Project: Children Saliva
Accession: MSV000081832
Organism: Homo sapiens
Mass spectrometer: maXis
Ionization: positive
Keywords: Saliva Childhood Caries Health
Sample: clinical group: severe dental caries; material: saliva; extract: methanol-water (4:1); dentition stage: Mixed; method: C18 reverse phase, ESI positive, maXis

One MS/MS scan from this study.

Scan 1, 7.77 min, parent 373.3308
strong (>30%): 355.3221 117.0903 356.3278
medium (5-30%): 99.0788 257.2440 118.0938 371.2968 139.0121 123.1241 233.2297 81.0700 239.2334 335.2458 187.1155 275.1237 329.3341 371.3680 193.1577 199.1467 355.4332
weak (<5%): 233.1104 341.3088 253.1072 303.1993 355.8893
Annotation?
C22H45O4+; most likely C22H44O4 as [M+H]+. No structure assigned. Estimated probability 0.91.
Peaks: 81.0700 = C6H9+; 117.0903 = C6H13O2+; 193.1577 = C13H21O+; 355.3221 = C22H43O3+ (H2O lost)
